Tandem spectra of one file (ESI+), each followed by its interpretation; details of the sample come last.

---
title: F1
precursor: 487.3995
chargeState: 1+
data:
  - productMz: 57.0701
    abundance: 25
    ion: "C4H9+"
  - productMz: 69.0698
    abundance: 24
    ion: "C5H9+"
  - productMz: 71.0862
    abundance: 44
    ion: "C5H11+"
  - productMz: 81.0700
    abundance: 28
    ion: "C6H9+"
  - productMz: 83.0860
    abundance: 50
    ion: "C6H11+"
  - productMz: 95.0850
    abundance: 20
    ion: "C7H11+"
  - productMz: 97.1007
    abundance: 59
    ion: "C7H13+"
  - productMz: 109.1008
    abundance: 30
    ion: "C8H13+"
  - productMz: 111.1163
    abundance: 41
    ion: "C8H15+"
  - productMz: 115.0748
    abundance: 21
    ion: "C6H11O2+"
  - productMz: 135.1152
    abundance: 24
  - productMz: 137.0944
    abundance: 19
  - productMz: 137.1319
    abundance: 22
    ion: "C10H17+"
  - productMz: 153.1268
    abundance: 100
    ion: "C10H17O+"
  - productMz: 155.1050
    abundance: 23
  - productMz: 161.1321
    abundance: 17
    ion: "C12H17+"
  - productMz: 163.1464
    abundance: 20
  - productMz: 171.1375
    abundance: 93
    ion: "C10H19O2+"
  - productMz: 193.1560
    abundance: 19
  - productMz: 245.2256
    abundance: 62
    ion: "C18H29+"
  - productMz: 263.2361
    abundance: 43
    ion: "C18H31O+"
  - productMz: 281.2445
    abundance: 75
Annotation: C28H55O6+; most likely C28H54O6 as [M+H]+. No structure assigned.
Possible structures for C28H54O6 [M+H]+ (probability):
- CCCCCCCCC(O)C(CCCCCCCC(=O)O)OC(=O)CC(C)CCCC(C)(C)O: 14%
- CCCCCCCCC(OC(=O)CC(C)CCCC(C)(C)O)C(O)CCCCCCCC(=O)O: 8%
- other: 78%

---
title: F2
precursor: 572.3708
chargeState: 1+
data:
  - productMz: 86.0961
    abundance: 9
    ion: "C5H12N+"
  - productMz: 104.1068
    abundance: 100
    ion: "C5H14NO+"
  - productMz: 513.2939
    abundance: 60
    ion: "C25H47NaO7P+ (loss of C3H9N)"
  - productMz: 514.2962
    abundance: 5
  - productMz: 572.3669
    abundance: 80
    ion: "precursor"
Annotation: C28H56NNaO7P+; most likely C28H56NO7P as [M+Na]+. No structure assigned. Class: Glycerophospholipids.

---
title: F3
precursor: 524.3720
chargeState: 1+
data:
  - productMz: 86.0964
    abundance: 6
    ion: "C5H12N+"
  - productMz: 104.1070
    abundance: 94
    ion: "C5H14NO+"
  - productMz: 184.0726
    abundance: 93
    ion: "C5H15NO4P+"
  - productMz: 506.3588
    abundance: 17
    ion: "C26H53NO6P+ (loss of H2O)"
  - productMz: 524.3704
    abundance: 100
    ion: "precursor"
Annotation: Level 3: LPC 18:0 | C26H54NO7P | [M+H]+.

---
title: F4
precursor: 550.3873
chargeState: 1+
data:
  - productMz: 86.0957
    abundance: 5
    ion: "C5H12N+"
  - productMz: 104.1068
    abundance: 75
    ion: "C5H14NO+"
  - productMz: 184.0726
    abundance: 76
    ion: "C5H15NO4P+"
  - productMz: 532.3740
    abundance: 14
    ion: "C28H55NO6P+ (loss of H2O)"
  - productMz: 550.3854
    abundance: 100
    ion: "precursor"
Annotation: Lipid: LPC 20:1 (C28H56NO7P, [M+H]+).

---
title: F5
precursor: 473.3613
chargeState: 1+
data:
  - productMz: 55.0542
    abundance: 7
    ion: "C4H7+"
  - productMz: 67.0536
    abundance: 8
    ion: "C5H7+"
  - productMz: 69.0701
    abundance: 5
    ion: "C5H9+"
  - productMz: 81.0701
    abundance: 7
    ion: "C6H9+"
  - productMz: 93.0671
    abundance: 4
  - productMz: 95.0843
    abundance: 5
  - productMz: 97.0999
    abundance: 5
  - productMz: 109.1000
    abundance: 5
    ion: "C8H13+"
  - productMz: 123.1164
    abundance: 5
    ion: "C9H15+"
  - productMz: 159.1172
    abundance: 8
    ion: "C12H15+"
  - productMz: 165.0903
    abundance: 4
    ion: "C10H13O2+"
  - productMz: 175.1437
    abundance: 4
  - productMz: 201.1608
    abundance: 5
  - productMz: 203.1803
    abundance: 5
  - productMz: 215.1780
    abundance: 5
    ion: "C16H23+"
  - productMz: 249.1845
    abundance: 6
    ion: "C16H25O2+"
  - productMz: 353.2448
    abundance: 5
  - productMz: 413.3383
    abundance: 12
    ion: "C28H45O2+ (loss of C2H4O2)"
  - productMz: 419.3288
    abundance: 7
    ion: "C30H43O+ (loss of 3 H2O)"
  - productMz: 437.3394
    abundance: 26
    ion: "C30H45O2+ (loss of 2 H2O)"
  - productMz: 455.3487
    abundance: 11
    ion: "C30H47O3+ (loss of H2O)"
  - productMz: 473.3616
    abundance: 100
    ion: "precursor"
Annotation: The ion is C30H49O4+.

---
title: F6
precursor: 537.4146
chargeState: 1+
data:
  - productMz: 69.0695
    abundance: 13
    ion: "C5H9+"
  - productMz: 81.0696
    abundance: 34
    ion: "C6H9+"
  - productMz: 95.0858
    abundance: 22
    ion: "C7H11+"
  - productMz: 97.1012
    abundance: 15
    ion: "C7H13+"
  - productMz: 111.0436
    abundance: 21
    ion: "C6H7O2+"
  - productMz: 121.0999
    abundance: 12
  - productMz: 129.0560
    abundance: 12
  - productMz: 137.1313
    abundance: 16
    ion: "C10H17+"
  - productMz: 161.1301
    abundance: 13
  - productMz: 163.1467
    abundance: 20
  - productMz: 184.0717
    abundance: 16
    ion: "C9H12O4+•"
  - productMz: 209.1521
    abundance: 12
    ion: "C13H21O2+"
  - productMz: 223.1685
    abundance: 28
    ion: "C14H23O2+"
  - productMz: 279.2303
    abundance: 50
    ion: "C18H31O2+"
  - productMz: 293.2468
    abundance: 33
    ion: "C19H33O2+"
  - productMz: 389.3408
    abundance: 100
    ion: "C26H45O2+ (loss of C6H12O4)"
  - productMz: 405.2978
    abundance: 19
    ion: "C25H41O4+ (loss of C7H16O2)"
  - productMz: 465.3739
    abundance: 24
    ion: "C32H49O2+ (loss of H8O4)"
  - productMz: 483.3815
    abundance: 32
    ion: "C32H51O3+ (loss of 3 H2O)"
  - productMz: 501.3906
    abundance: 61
    ion: "C32H53O4+ (loss of 2 H2O)"
  - productMz: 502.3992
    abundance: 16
    ion: "C32H54O4+•"
  - productMz: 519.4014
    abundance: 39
    ion: "C32H55O5+ (loss of H2O)"
Annotation: C32H57O6+; most likely C32H56O6 as [M+H]+. No structure assigned.

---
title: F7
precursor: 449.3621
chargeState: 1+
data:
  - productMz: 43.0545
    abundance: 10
    ion: "C3H7+"
  - productMz: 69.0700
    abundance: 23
    ion: "C5H9+"
  - productMz: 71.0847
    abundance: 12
    ion: "C5H11+"
  - productMz: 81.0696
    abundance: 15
    ion: "C6H9+"
  - productMz: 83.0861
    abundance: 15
    ion: "C6H11+"
  - productMz: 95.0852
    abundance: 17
    ion: "C7H11+"
  - productMz: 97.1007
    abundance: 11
    ion: "C7H13+"
  - productMz: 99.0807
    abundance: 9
    ion: "C6H11O+"
  - productMz: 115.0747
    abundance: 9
    ion: "C6H11O2+"
  - productMz: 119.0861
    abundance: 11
    ion: "C9H11+"
  - productMz: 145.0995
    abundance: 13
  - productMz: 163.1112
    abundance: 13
    ion: "C11H15O+"
  - productMz: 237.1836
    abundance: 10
    ion: "C15H25O2+"
  - productMz: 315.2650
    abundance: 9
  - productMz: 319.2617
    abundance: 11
    ion: "C21H35O2+ (loss of C7H14O2)"
  - productMz: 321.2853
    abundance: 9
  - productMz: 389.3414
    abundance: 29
    ion: "C26H45O2+ (loss of C2H4O2)"
  - productMz: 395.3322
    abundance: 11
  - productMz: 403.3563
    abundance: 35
    ion: "C27H47O2+ (loss of CH2O2)"
  - productMz: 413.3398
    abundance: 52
    ion: "C28H45O2+ (loss of 2 H2O)"
  - productMz: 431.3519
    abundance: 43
    ion: "C28H47O3+ (loss of H2O)"
  - productMz: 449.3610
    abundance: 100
    ion: "precursor"
Annotation: The ion is C28H49O4+.

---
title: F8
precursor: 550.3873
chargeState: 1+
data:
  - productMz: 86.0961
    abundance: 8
    ion: "C5H12N+"
  - productMz: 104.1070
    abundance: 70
    ion: "C5H14NO+"
  - productMz: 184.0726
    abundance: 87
    ion: "C5H15NO4P+"
  - productMz: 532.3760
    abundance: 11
    ion: "C28H55NO6P+ (loss of H2O)"
  - productMz: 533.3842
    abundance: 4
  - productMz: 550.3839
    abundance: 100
    ion: "precursor"
Annotation: Level 3: LPC 20:1 | C28H56NO7P | [M+H]+.

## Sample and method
Organism or sample type: Homo sapiens
MS platform: 6545 Q-TOF LC/MS
Study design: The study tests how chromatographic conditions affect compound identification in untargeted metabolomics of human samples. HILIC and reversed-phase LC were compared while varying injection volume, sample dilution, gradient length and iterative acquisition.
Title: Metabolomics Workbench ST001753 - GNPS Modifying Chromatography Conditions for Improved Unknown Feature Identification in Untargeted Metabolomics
